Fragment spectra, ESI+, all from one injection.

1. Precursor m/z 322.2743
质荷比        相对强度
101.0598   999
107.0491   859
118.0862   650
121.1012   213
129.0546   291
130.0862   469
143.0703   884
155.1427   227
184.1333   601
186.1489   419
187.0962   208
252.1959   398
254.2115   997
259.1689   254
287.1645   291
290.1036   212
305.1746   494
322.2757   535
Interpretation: Fragments: 254.2115 C15H28NO2+, 118.0862 C5H12NO2+, 107.0491 C7H7O+, 101.0598 C5H9O2+. The ion is C20H36NO2+. Confidence 0.98. It comes off at 8.1 min.

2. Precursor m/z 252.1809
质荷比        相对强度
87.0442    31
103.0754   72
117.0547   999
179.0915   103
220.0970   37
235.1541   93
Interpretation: Fragment formulas: 235.1541 C11H23O5+, 179.0915 C7H15O5+, 117.0547 C5H9O3+, 103.0754 C5H11O2+. The ion is C11H26NO5+. Confidence 1.00. It comes off at 7.1 min.

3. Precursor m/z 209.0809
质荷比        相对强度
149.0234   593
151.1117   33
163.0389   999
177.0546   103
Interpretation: Fragments: 177.0546 C10H9O3+, 163.0389 C9H7O3+, 149.0234 C8H5O3+. The ion is C11H13O4+. Confidence 1.00. It comes off at 8.0 min.

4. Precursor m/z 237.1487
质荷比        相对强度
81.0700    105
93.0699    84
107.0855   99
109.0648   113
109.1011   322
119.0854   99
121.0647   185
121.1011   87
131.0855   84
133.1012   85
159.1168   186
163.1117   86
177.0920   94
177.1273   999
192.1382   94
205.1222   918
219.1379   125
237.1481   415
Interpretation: Assigned ions: 205.1222 C13H17O2+, 177.1273 C12H17O+, 159.1168 C12H15+, 109.1011 C8H13+. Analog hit: Methyl jasmonate | CCC=CCC1C(=O)CCC1CC(=O)OC | [M+H]+ | delta +12.0000 | +C. Likely C14H20O3, observed as [M+H]+. Treat the relationship as a lead only. It comes off at 8.2 min.

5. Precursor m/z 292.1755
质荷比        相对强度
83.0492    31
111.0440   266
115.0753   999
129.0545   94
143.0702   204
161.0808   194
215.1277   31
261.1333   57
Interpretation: Assigned ions: 143.0702 C7H11O3+, 115.0753 C6H11O2+, 111.0440 C6H7O2+. The ion is C13H26NO6+. Confidence 1.00. It comes off at 8.1 min.

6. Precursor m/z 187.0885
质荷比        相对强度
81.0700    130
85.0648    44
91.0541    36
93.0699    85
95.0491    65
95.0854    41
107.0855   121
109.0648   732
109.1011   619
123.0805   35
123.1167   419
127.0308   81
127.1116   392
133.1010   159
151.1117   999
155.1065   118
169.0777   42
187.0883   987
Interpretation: Peaks explained: 151.1117 C10H15O+, 123.1167 C9H15+, 109.1011 C8H13+, 109.0648 C7H9O+. The ion is C10H16ClO+. Confidence 0.99. It comes off at 8.2 min.

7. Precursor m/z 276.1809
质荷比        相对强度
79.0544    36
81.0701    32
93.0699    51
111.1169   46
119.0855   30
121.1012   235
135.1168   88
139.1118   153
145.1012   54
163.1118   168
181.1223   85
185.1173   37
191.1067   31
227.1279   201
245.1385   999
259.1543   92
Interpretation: Peaks explained: 259.1543 C13H23O5+, 245.1385 C12H21O5+, 227.1279 C12H19O4+, 163.1118 C11H15O+, 139.1118 C9H15O+, 121.1012 C9H13+. The ion is C13H26NO5+. Confidence 1.00. It comes off at 7.2 min.

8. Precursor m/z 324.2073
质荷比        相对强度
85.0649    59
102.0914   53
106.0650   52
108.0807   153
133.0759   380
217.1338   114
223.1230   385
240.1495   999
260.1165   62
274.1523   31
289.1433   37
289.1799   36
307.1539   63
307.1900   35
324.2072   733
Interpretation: Fragment formulas: 240.1495 C15H18N3+, 223.1230 C15H15N2+, 133.0759 C8H9N2+. C20H26N3O+; most likely C20H25N3O as [M+H]+. No structure assigned. Likely class: Benzene and substituted derivatives. Confidence 0.97. It comes off at 8.2 min.

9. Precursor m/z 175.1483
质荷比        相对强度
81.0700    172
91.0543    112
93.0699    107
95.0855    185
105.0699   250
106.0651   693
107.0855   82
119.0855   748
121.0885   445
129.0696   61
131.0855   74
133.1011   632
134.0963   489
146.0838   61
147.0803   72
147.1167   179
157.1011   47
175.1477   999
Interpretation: Main product ions: 133.1011 C10H13+, 119.0855 C9H11+, 105.0699 C8H9+, 95.0855 C7H11+. The ion is C13H19+. Confidence 0.96. It comes off at 8.0 min.

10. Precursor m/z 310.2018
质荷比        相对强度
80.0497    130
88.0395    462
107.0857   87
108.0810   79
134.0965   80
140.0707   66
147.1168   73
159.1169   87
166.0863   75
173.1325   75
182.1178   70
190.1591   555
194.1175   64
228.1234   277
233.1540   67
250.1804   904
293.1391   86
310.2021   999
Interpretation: Peaks explained: 250.1804 C15H24NO2+, 228.1234 C11H18NO4+, 190.1591 C13H20N+, 88.0395 C3H6NO2+. The ion is C17H28NO4+. Confidence 1.00. It comes off at 7.1 min.

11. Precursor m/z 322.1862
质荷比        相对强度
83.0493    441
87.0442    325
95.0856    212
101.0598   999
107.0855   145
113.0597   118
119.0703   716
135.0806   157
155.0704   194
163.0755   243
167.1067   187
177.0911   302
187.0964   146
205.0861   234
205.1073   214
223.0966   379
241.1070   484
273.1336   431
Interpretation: Assigned ions: 273.1336 C13H21O6+, 241.1070 C12H17O5+, 223.0966 C12H15O4+, 119.0703 C5H11O3+, 101.0598 C5H9O2+, 83.0493 C5H7O+. C14H28NO7+; most likely C14H24O7 as [M+NH4]+. No structure assigned. Confidence 0.98. It comes off at 7.2 min.
Possible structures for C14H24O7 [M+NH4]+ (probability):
COC(=O)CC(C)OC(=O)CC(C)OC(=O)CC(C)OC 0.14
none of these 0.86

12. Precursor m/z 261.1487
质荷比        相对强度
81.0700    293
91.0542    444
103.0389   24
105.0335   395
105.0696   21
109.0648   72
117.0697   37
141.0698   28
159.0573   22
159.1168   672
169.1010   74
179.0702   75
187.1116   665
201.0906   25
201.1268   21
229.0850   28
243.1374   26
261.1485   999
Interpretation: Peaks explained: 187.1116 C13H15O+, 159.1168 C12H15+. The ion is C16H21O3+. Confidence 0.99. It comes off at 8.2 min.

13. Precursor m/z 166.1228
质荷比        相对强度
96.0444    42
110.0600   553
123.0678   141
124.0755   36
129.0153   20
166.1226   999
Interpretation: The ion is C10H16NO+. Confidence 1.00. It comes off at 8.0 min.

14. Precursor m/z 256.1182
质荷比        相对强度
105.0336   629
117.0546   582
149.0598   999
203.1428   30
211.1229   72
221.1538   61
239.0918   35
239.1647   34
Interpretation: Assigned ions: 149.0598 C9H9O2+, 117.0546 C5H9O3+, 105.0336 C7H5O+. The ion is C12H18NO5+. Confidence 1.00. It comes off at 7.7 min.

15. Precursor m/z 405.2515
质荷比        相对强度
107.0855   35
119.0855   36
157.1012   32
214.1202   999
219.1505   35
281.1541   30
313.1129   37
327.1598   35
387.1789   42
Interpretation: The ion is C24H34N2NaO2+. Confidence 0.91. It comes off at 7.9 min.

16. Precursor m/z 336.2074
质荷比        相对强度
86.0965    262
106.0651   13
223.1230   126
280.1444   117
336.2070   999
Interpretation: Fragment formulas: 223.1230 C15H15N2+, 86.0965 C5H12N+. C21H26N3O+; most likely C21H25N3O as [M+H]+. No structure assigned. Confidence 0.96. It comes off at 7.5 min.

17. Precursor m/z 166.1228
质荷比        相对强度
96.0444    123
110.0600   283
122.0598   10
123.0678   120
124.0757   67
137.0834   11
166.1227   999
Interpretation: Fragment formulas: 124.0757 C7H10NO+, 110.0600 C6H8NO+, 96.0444 C5H6NO+. The ion is C10H16NO+. Confidence 1.00. It comes off at 7.3 min.

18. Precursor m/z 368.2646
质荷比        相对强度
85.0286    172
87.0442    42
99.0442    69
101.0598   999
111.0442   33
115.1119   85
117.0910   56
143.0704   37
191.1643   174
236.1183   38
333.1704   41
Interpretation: Main product ions: 191.1643 C10H23O3+, 117.0910 C6H13O2+, 115.1119 C7H15O+, 101.0598 C5H9O2+, 99.0442 C5H7O2+, 85.0286 C4H5O2+. C17H38NO7+; most likely C17H34O7 as [M+NH4]+. No structure assigned. Confidence 0.94. It comes off at 7.2 min.

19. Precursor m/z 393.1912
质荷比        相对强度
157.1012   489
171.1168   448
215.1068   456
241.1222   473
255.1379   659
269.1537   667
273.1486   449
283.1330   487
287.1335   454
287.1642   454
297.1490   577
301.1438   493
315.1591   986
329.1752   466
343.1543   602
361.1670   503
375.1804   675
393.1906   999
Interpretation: Fragment formulas: 375.1804 C21H27O6+, 315.1591 C19H23O4+, 269.1537 C18H21O2+. C21H29O7+; most likely C21H28O7 as [M+H]+. No structure assigned. Confidence 0.74. It comes off at 7.5 min.

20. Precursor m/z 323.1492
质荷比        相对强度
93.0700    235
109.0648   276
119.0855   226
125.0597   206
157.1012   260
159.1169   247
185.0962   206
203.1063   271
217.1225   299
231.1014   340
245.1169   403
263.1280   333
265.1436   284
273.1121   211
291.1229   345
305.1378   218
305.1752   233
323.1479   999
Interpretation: Assigned ions: 291.1229 C16H19O5+, 245.1169 C15H17O3+. C17H23O6+; most likely C17H22O6 as [M+H]+. No structure assigned. Confidence 0.84. It comes off at 7.6 min.

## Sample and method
Source given for the study: environmental samples
Mass spectrometer: Q Exactive
Preparation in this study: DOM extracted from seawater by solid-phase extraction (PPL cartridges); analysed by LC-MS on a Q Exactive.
Extract: solid-phase extraction (PPL)
Method: Q Exactive LC-MS
Setting: coral reef
Material: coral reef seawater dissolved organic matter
Data set: DOM - Curacao Coral Reef
Keywords: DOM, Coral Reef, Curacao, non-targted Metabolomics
